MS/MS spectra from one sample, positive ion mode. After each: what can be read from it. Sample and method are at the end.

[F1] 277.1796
peak_mz 57.0702 | RelativeIntensity 37 | ann C4H9+
peak_mz 163.0753 | RelativeIntensity 2 | ann C10H11O2+
peak_mz 179.1067 | RelativeIntensity 18 | ann C11H15O2+ (loss of C6H10O)
peak_mz 219.1381 | RelativeIntensity 3 | ann C14H19O2+ (loss of C3H6O)
peak_mz 235.1692 | RelativeIntensity 24 | ann C15H23O2+ (loss of C2H2O)
peak_mz 277.1798 | RelativeIntensity 100 | ann C17H25O3+ (precursor)
Annotation: The ion is C17H25O3+. Estimated probability 0.99. RT = 18.8 min

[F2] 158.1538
peak_mz 57.0703 | RelativeIntensity 18 | ann C4H9+
peak_mz 102.0914 | RelativeIntensity 32 | ann C5H12NO+ (loss of C4H8)
peak_mz 158.1540 | RelativeIntensity 100 | ann C9H20NO+ (precursor)
Annotation: Ion C9H20NO+, likely [M+H]+ of C9H19NO; structure open. Estimated probability 0.93. RT = 17.4 min.
Chance of each structure for C9H19NO [M+H]+: N-tert-butyl-2,2-dimethylpropanamide, CC(C)(C)NC(=O)C(C)(C)C (22%) | N,N-dibutylformamide, CCCCN(C=O)CCCC (4%) | 3-tert-butyl-2-ethyl-1,3-oxazolidine, CCC1OCCN1C(C)(C)C (3%) | not listed (71%)

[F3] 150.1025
peak_mz 65.9929 | RelativeIntensity 3
peak_mz 68.0497 | RelativeIntensity 30 | ann C4H6N+ (loss of C4H6N2)
peak_mz 90.9478 | RelativeIntensity 3
peak_mz 109.0393 | RelativeIntensity 11
peak_mz 109.0764 | RelativeIntensity 65 | ann C6H9N2+ (loss of C2H3N)
peak_mz 113.9637 | RelativeIntensity 7
peak_mz 125.9133 | RelativeIntensity 3
peak_mz 150.1026 | RelativeIntensity 100 | ann C8H12N3+ (precursor)
Annotation: The ion is C8H12N3+. Estimated probability 0.93. RT = 0.2 min

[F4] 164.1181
peak_mz 55.0547 | RelativeIntensity 6 | ann C4H7+
peak_mz 63.0585 | RelativeIntensity 2
peak_mz 82.0652 | RelativeIntensity 27 | ann C5H8N+ (loss of C4H6N2)
peak_mz 123.0546 | RelativeIntensity 3
peak_mz 123.0916 | RelativeIntensity 30 | ann C7H11N2+ (loss of C2H3N)
peak_mz 164.1184 | RelativeIntensity 100 | ann C9H14N3+ (precursor)
Annotation: The ion is C9H14N3+. Estimated probability 1.00. RT = 0.1 min

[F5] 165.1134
peak_mz 59.0606 | RelativeIntensity 3
peak_mz 66.0341 | RelativeIntensity 22 | ann C4H4N+ (loss of C4H9N3)
peak_mz 83.0604 | RelativeIntensity 38 | ann C4H7N2+ (loss of C4H6N2)
peak_mz 107.0604 | RelativeIntensity 100 | ann C6H7N2+ (loss of C2H6N2)
peak_mz 124.0870 | RelativeIntensity 36 | ann C6H10N3+ (loss of C2H3N)
peak_mz 148.0869 | RelativeIntensity 94 | ann C8H10N3+ (loss of NH3)
peak_mz 165.1136 | RelativeIntensity 81 | ann C8H13N4+ (precursor)
Annotation: The ion is C8H13N4+. Estimated probability 1.00. RT = 22.7 min

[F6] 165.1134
peak_mz 59.0605 | RelativeIntensity 4 | ann C2H7N2+
peak_mz 66.0341 | RelativeIntensity 20 | ann C4H4N+ (loss of C4H9N3)
peak_mz 83.0605 | RelativeIntensity 33 | ann C4H7N2+ (loss of C4H6N2)
peak_mz 107.0605 | RelativeIntensity 100 | ann C6H7N2+ (loss of C2H6N2)
peak_mz 124.0872 | RelativeIntensity 37 | ann C6H10N3+ (loss of C2H3N)
peak_mz 148.0869 | RelativeIntensity 87 | ann C8H10N3+ (loss of NH3)
peak_mz 165.1136 | RelativeIntensity 84 | ann C8H13N4+ (precursor)
Annotation: The ion is C8H13N4+. Estimated probability 1.00. RT = 22.8 min

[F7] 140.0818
peak_mz 54.9473 | RelativeIntensity 4
peak_mz 57.0451 | RelativeIntensity 4 | ann C2H5N2+ (loss of C4H5NO)
peak_mz 58.0291 | RelativeIntensity 100 | ann C2H4NO+ (loss of C4H6N2)
peak_mz 98.0715 | RelativeIntensity 6 | ann C4H8N3+ (loss of C2H2O)
peak_mz 99.0555 | RelativeIntensity 28 | ann C4H7N2O+ (loss of C2H3N)
peak_mz 111.9684 | RelativeIntensity 5
peak_mz 116.9722 | RelativeIntensity 8
peak_mz 122.0714 | RelativeIntensity 5 | ann C6H8N3+ (loss of H2O)
peak_mz 140.0819 | RelativeIntensity 21 | ann C6H10N3O+ (precursor)
Annotation: The ion is C6H10N3O+. Estimated probability 1.00. RT = 0.3 min

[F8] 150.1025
peak_mz 68.0496 | RelativeIntensity 23 | ann C4H6N+ (loss of C4H6N2)
peak_mz 109.0400 | RelativeIntensity 16
peak_mz 109.0762 | RelativeIntensity 70 | ann C6H9N2+ (loss of C2H3N)
peak_mz 150.1026 | RelativeIntensity 100 | ann C8H12N3+ (precursor)
Annotation: The ion is C8H12N3+. Estimated probability 0.93. RT = 0.1 min

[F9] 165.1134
peak_mz 52.9417 | RelativeIntensity 5
peak_mz 66.0341 | RelativeIntensity 13 | ann C4H4N+ (loss of C4H9N3)
peak_mz 83.0605 | RelativeIntensity 58 | ann C4H7N2+ (loss of C4H6N2)
peak_mz 84.8703 | RelativeIntensity 5
peak_mz 95.0480 | RelativeIntensity 6
peak_mz 107.0607 | RelativeIntensity 46 | ann C6H7N2+ (loss of C2H6N2)
peak_mz 124.0873 | RelativeIntensity 12 | ann C6H10N3+ (loss of C2H3N)
peak_mz 148.0868 | RelativeIntensity 62 | ann C8H10N3+ (loss of NH3)
peak_mz 165.1138 | RelativeIntensity 100 | ann C8H13N4+ (precursor)
Annotation: The ion is C8H13N4+. Estimated probability 1.00. RT = 23.1 min

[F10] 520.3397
peak_mz 60.0812 | RelativeIntensity 10 | ann C3H10N+
peak_mz 71.0729 | RelativeIntensity 4
peak_mz 86.0965 | RelativeIntensity 51 | ann C5H12N+
peak_mz 98.9843 | RelativeIntensity 5 | ann H4O4P+
peak_mz 104.1070 | RelativeIntensity 5 | ann C5H14NO+
peak_mz 125.0000 | RelativeIntensity 34 | ann C2H6O4P+
peak_mz 184.0735 | RelativeIntensity 100 | ann C5H15NO4P+
peak_mz 502.3278 | RelativeIntensity 4
peak_mz 520.3403 | RelativeIntensity 67 | ann C26H51NO7P+ (precursor)
Annotation: Fragments are those of a lysophosphatidylcholine. Mass fits LPC 18:2, C26H50NO7P, as [M+H]+. Double-bond position and branching are not determined. RT = 18.4 min

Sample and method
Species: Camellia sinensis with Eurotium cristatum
Time: day 5
Medium: 26% initial moisture
Setting: 25 C fermentation temperature
Dataset: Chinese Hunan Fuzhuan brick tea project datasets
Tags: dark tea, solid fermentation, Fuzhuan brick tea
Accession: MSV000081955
